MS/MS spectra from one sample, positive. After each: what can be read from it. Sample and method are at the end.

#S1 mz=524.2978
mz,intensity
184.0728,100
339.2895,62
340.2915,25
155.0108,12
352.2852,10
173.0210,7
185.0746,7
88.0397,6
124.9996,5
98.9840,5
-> [M+H]+ of LPS 18:1, C24H46NO9P. Confidence 0.98. Eluted at 6.6 min.

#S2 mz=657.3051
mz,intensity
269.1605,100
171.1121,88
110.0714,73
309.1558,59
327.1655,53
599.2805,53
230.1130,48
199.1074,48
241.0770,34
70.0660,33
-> Formula C33H37FN10O4 ([M+H]+), rings plus double bonds: 20. No structure assigned. Eluted at 2.9 min.

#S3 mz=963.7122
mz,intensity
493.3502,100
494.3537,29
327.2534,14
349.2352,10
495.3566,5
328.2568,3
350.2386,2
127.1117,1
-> The ion is C54H100NaO12+. Class: Glycerolipids. Confidence 0.99. Eluted at 9.7 min.

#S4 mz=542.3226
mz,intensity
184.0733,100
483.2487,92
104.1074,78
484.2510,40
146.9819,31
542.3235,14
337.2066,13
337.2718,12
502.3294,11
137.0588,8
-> The ion is C26H50NNaO7P+. Class: Glycerophospholipids. Confidence 0.97. Eluted at 6.3 min.

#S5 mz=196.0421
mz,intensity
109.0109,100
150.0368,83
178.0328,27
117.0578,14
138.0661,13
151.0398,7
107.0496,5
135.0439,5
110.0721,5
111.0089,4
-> Likely formula C9H9NO2S ([M+H]+, ion C9H10NO2S+). Confidence 0.97. Eluted at 3.4 min.
Possible structures for C9H9NO2S [M+H]+ (probability): 3-(2-hydroxyethyl)-1,3-benzothiazol-2-one, O=c1sc2ccccc2n1CCO, p=11%; other, p=89%

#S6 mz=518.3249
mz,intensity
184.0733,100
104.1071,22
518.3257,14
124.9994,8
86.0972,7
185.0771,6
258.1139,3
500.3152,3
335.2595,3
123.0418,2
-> lysophosphatidylcholine; LPC 18:3; C26H48NO7P; [M+H]+. Eluted at 6.0 min.

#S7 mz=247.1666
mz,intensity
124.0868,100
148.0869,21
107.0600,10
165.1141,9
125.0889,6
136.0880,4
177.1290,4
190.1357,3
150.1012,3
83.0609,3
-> Best ion formula, uncertain: C12H19N6+. Confidence 0.74. Eluted at 12.2 min.

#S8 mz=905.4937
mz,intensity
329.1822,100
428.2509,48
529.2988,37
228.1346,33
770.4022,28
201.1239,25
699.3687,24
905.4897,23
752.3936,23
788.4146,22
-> Likely formula C38H68N10O15 ([M+H]+, ion C38H69N10O15+). Confidence 0.93. Eluted at 2.9 min.
Possible structures for C38H68N10O15 [M+H]+ (probability): CC(NC(=O)C(NC(=O)C(CO)NC(=O)C(NC(=O)C(NC(=O)C(CCC(N)=O)NC(=O)C(NC(=O)C(N)C(C)O)C(C)C)C(C)C)C(C)O)C(C)O)C(=O)NC(C(=O)O)C(C)C, p=10%; CC(C)CC(NC(=O)C(N)CO)C(=O)NC(CCC(N)=O)C(=O)NC(C(=O)NC(C(=O)NC(CO)C(=O)NC(C(=O)NC(C)C(=O)NC(C(=O)O)C(C)C)C(C)O)C(C)O)C(C)C (in silico), p=4%; other, p=86%

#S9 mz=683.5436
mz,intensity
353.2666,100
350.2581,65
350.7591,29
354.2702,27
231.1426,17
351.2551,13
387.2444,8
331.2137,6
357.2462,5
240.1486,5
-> The ion is C38H76NaO8+. Confidence 0.99. Eluted at 7.9 min.

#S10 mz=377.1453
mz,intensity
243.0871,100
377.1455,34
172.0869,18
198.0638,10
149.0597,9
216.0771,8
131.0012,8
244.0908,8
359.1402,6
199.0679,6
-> Tentative: Riboflavin (C17H20N4O6, [M+H]+), OC(CO)C(O)C(O)Cn1c2nc(=O)[nH]c(=O)c-2nc2cc(C)c(C)cc21, or a close isomer. Compound class: Organoheterocyclic compounds > Pteridines and derivatives. Eluted at 2.8 min.

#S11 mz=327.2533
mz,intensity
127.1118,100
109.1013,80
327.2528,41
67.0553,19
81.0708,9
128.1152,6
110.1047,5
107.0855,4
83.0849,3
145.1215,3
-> The ion is C19H35O4+. Confidence 1.00. Eluted at 7.6 min.

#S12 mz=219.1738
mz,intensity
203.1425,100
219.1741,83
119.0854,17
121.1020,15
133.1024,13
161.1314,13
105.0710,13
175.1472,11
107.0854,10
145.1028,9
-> The ion is C15H23O+. Confidence 1.00. Eluted at 5.3 min.
Possible structures for C15H24O2 [M+H-H2O]+ (probability): 3,5-Di-tert-butyl-4-hydroxybenzyl alcohol, CC(C)(C)c1cc(CO)cc(C(C)(C)C)c1O, p=30%; other, p=70%

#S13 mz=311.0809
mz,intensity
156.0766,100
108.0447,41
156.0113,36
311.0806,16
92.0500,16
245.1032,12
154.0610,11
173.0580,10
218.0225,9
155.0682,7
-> The ion is C12H15N4O4S+. Class: Benzene and substituted derivatives. Confidence 1.00. Eluted at 3.9 min.

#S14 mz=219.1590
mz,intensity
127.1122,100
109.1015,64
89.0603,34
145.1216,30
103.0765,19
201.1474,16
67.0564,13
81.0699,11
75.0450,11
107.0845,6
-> Likely formula C11H22O4 ([M+H]+, ion C11H23O4+). Confidence 0.97. Eluted at 4.7 min.

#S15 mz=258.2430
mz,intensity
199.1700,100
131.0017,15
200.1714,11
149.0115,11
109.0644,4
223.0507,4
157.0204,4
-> The ion is C15H32NO2+. Confidence 0.97. Eluted at 5.0 min.

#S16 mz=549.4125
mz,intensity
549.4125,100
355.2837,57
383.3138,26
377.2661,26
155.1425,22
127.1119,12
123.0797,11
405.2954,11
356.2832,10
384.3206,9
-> Likely formula C31H58O6 ([M+Na]+, ion C31H58NaO6+). Class: Glycerolipids. Confidence 0.95. Eluted at 10.5 min.

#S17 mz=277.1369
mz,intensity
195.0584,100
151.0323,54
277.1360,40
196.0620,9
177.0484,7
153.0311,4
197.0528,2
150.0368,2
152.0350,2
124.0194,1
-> Likely formula C15H20N2OS ([M+H]+, ion C15H21N2OS+). Confidence 0.74. Eluted at 3.7 min.
Possible structures for C15H20N2OS [M+H]+ (probability): 2-(2-cyclohexylsulfanylbenzimidazol-1-yl)ethanol, OCCn1c(SC2CCCCC2)nc2ccccc21, p=36%; other, p=64%

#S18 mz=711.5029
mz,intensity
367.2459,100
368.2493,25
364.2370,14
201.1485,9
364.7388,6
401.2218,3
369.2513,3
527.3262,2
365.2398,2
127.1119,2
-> The ion is C38H72NaO10+. Class: Glycerolipids. Confidence 0.98. Eluted at 7.6 min.

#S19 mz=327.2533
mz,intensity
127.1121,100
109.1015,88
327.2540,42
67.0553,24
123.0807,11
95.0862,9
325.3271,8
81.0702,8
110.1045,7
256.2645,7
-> The ion is C19H35O4+. May be an in-source fragment. Confidence 1.00. Eluted at 9.7 min.

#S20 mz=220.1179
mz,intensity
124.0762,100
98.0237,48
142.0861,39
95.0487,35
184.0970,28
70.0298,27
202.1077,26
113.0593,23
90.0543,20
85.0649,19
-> Formula C9H17NO5, ion [M+H]+. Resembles pantothenic acid (CC(C)(CO)C(O)C(=O)NCCC(=O)O) but not peak for peak; possibly an isomer. Compound class: Organic oxygen compounds / Organooxygen compounds. Eluted at 0.6 min.

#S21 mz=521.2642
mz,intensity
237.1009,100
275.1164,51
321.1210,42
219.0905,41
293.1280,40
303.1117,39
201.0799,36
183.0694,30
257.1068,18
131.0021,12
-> No annotation. Eluted at 4.8 min.

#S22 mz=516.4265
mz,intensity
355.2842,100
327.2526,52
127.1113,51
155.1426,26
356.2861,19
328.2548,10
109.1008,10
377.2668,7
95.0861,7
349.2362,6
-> Likely formula C29H54O6 ([M+NH4]+, ion C29H58NO6+). Class: Glycerolipids. Confidence 0.99. Eluted at 10.1 min.

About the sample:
Source: Homo sapiens
Mass spectrometer: maXis
Sample metadata: clinical group: preterm infant; method: C18 RP-UHPLC, positive mode, Bruker maXis; material: milk feed
Study: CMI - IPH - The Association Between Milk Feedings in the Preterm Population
Tags: human, preterm infant, breastmilk, fecal, IPH
